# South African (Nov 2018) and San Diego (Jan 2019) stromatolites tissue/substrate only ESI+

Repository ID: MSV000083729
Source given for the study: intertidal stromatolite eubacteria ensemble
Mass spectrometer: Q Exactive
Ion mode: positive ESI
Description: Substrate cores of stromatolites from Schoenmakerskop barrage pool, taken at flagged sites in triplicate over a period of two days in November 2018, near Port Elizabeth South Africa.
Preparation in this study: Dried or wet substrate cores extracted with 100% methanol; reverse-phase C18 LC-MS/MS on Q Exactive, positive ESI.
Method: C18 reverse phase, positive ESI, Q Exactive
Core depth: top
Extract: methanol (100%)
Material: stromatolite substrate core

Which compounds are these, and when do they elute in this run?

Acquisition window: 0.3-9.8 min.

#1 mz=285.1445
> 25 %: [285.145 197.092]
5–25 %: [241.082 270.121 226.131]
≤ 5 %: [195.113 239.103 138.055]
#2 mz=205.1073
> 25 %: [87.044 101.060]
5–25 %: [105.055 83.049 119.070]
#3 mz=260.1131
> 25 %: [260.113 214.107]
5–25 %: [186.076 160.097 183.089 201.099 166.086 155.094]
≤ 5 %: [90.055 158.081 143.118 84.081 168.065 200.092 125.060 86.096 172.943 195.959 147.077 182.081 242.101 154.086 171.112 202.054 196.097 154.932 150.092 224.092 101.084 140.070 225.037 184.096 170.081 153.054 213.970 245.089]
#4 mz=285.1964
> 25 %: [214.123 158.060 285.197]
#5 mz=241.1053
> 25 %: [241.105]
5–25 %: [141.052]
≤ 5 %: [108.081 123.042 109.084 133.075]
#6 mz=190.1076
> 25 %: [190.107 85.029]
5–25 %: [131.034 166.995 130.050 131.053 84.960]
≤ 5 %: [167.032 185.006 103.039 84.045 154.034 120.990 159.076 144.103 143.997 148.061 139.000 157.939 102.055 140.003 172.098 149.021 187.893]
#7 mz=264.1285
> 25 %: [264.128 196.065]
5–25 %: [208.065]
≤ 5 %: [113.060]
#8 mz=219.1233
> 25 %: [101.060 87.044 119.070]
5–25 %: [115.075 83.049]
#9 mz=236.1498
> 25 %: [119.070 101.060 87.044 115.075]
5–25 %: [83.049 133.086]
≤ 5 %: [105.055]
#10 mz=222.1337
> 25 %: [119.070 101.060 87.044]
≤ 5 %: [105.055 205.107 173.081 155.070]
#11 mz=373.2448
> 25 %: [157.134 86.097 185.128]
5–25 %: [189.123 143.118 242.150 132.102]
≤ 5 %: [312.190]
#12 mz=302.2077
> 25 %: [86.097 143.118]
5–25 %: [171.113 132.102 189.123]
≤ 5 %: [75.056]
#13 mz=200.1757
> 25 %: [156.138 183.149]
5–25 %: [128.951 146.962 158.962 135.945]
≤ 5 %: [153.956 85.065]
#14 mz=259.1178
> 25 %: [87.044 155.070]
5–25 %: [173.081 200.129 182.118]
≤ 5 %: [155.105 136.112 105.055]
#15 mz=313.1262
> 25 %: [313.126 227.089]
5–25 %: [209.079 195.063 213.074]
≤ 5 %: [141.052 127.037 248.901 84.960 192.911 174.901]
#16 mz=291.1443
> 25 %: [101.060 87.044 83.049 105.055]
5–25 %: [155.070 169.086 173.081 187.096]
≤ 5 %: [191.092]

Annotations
1 (285.1445): Level 2: Palythene | C13H20N2O5 | [M+H]+ | CC=CNC1=C(OC)C(=NCC(=O)O)CC(O)(CO)C1 Could also be CCC=NC1=C(OC)C(=NCC(=O)O)CC(O)(CO)C1. Compound class: Organic acids and derivatives > Carboxylic acids and derivatives. Observed at 0.5 min.
Peaks: 285.145: C13H21N2O5+ (precursor) | 270.121: C12H18N2O5+• | 241.082: C10H13N2O5+ | 239.103: C11H15N2O4+ | 226.131: C11H18N2O3+• | 197.092: C9H13N2O3+ | 195.113: C10H15N2O2+ | 138.055: C7H8NO2+
2 (205.1073): Likely formula C9H16O5 ([M+H]+, ion C9H17O5+). Observed at 2.5 min.
Structure candidates for C9H16O5 [M+H]+, most likely first: 3-(3-hydroxybutanoyloxy)pentanoic acid, CCC(CC(=O)O)OC(=O)CC(C)O: 10% | something else: 90%
Peaks: 119.070: C5H11O3+ | 105.055: C4H9O3+ | 101.060: C5H9O2+ | 87.044: C4H7O2+ | 83.049: C5H7O+
3 (260.1131): Likely formula C11H17NO6 ([M+H]+, ion C11H18NO6+). Observed at 0.4 min.
Structure candidates for C11H17NO6 [M+H]+, most likely first: COC1=C(NC(C)C(=O)O)CC(O)(CO)CC1=O: 25% | COC1=C(N(C)CC(=O)O)CC(O)(CO)CC1=O (in silico): 6% | something else: 69%
Peaks: 260.113: C11H18NO6+ (precursor) | 242.101: C11H16NO5+ | 224.092: C11H14NO4+ | 214.107: C10H16NO4+ | 200.092: C9H14NO4+ | 196.097: C10H14NO3+ | 186.076: C8H12NO4+ | 183.089: C9H13NO3+• | 182.081: C9H12NO3+ | 170.081: C8H12NO3+ | 168.065: C8H10NO3+ | 166.086: C9H12NO2+ | 160.097: C7H14NO3+ | 158.081: C7H12NO3+ | 154.086: C8H12NO2+ | 153.054: C8H9O3+ | 150.092: C9H12NO+ | 140.070: C7H10NO2+ | 125.060: C7H9O2+ | 90.055: C3H8NO2+ | 86.096: C5H12N+ | 84.081: C5H10N+
4 (285.1964): Likely formula C18H24N2O ([M+H]+, ion C18H25N2O+). Observed at 2.6 min.
Peaks: 285.197: C18H25N2O+ (precursor) | 214.123: C14H16NO+ | 158.060: C10H8NO+
5 (241.1053): Likely formula C10H18O5 ([M+Na]+, ion C10H18NaO5+). This ion alone may not settle the call. Observed at 2.8 min.
Peaks: 241.105: C10H18NaO5+ (precursor) | 141.052: C5H10NaO3+ | 123.042: C5H8NaO2+
6 (190.1076): The ion is C8H16NO4+. Observed at 0.4 min.
Peaks: 190.107: C8H16NO4+ (precursor) | 144.103: C7H14NO2+ | 131.034: C5H7O4+ | 130.050: C5H8NO3+ | 103.039: C4H7O3+ | 85.029: C4H5O2+ | 84.045: C4H6NO+
7 (264.1285): Likely formula C12H17N5S ([M+H]+, ion C12H18N5S+). Observed at 3.1 min.
Structure candidates for C12H17N5S [M+H]+, most likely first: CSc1nc(NCC=C(C)C)c2ncn(C)c2n1: 13% | CSc1nc(NCC=C(C)C)c2c(ncn2C)n1: 6% | something else: 81%
Peaks: 264.128: C12H18N5S+ (precursor) | 208.065: C8H10N5S+ | 196.065: C7H10N5S+
8 (219.1233): Likely formula C10H18O5 ([M+H]+, ion C10H19O5+). Observed at 2.9 min.
Structure candidates for C10H18O5 [M+H]+, most likely first: 3-(3-hydroxypentanoyloxy)pentanoic acid, CCC(O)CC(=O)OC(CC)CC(=O)O: 13% | 3-(3-hydroxyhexanoyloxy)butanoic acid, CCCC(O)CC(=O)OC(C)CC(=O)O: 12% | something else: 75%
Peaks: 119.070: C5H11O3+ | 115.075: C6H11O2+ | 101.060: C5H9O2+ | 87.044: C4H7O2+ | 83.049: C5H7O+
9 (236.1498): The ion is C10H22NO5+. Observed at 2.9 min.
Peaks: 133.086: C6H13O3+ | 119.070: C5H11O3+ | 115.075: C6H11O2+ | 105.055: C4H9O3+ | 101.060: C5H9O2+ | 87.044: C4H7O2+ | 83.049: C5H7O+
10 (222.1337): The ion is C9H20NO5+. Observed at 2.6 min.
Peaks: 205.107: C9H17O5+ | 119.070: C5H11O3+ | 105.055: C4H9O3+ | 101.060: C5H9O2+ | 87.044: C4H7O2+
11 (373.2448): Likely formula C17H32N4O5 ([M+H]+, ion C17H33N4O5+). Likely class: Polypeptides. Observed at 2.6 min.
Peaks: 312.190: C15H26N3O4+ | 242.150: C11H20N3O3+ | 189.123: C8H17N2O3+ | 185.128: C9H17N2O2+ | 157.134: C8H17N2O+ | 143.118: C7H15N2O+ | 132.102: C6H14NO2+ | 86.097: C5H12N+
12 (302.2077): Likely formula C14H27N3O4 ([M+H]+, ion C14H28N3O4+). Observed at 2.5 min.
Structure candidates for C14H27N3O4 [M+H]+, most likely first: Gly-Ile-Ile, CCC(C)C(NC(=O)C(NC(=O)CN)C(C)CC)C(=O)O: 17% | Gly-Leu-Ile, CCC(C)C(NC(=O)C(CC(C)C)NC(=O)CN)C(=O)O: 5% | Gly-Ile-Leu, CCC(C)C(NC(=O)CN)C(=O)NC(CC(C)C)C(=O)O: 4% | something else: 74%
Peaks: 189.123: C8H17N2O3+ | 171.113: C8H15N2O2+ | 143.118: C7H15N2O+ | 132.102: C6H14NO2+ | 86.097: C5H12N+
13 (200.1757): The ion is C10H22N3O+. Observed at 3.0 min.
Peaks: 183.149: C10H19N2O+ | 156.138: C9H18NO+
14 (259.1178): The ion is C12H19O6+. Observed at 3.2 min.
Structure candidates, most likely first: 4,8,12-trimethyl-1,5,9-trioxacyclododecane-2,6,10-trione, CC1CC(=O)OC(C)CC(=O)OC(C)CC(=O)O1 as [M+H]+: 35% | 3R-[3R-(3R-Hydroxybutyryloxy)-butyryloxy)buteric acid, CC(O)CC(=O)OC(C)CC(=O)OC(C)CC(=O)O as [M+H-H2O]+: 8% | something else: 57%
Peaks: 173.081: C8H13O4+ | 155.070: C8H11O3+ | 87.044: C4H7O2+
15 (313.1262): Likely formula C13H22O7 ([M+Na]+, ion C13H22NaO7+). Observed at 3.1 min.
Structure candidates for C13H22O7 [M+Na]+, most likely first: COC(=O)CC(C)OC(=O)CC(C)OC(=O)CC(C)O: 13% | something else: 87%
Peaks: 313.126: C13H22NaO7+ (precursor) | 227.089: C9H16NaO5+ | 213.074: C8H14NaO5+ | 209.079: C9H14NaO4+ | 195.063: C8H12NaO4+ | 141.052: C5H10NaO3+ | 127.037: C4H8NaO3+
16 (291.1443): Likely formula C13H22O7 ([M+H]+, ion C13H23O7+). Observed at 3.1 min.
Peaks: 187.096: C9H15O4+ | 173.081: C8H13O4+ | 169.086: C9H13O3+ | 155.070: C8H11O3+ | 105.055: C4H9O3+ | 101.060: C5H9O2+ | 87.044: C4H7O2+ | 83.049: C5H7O+
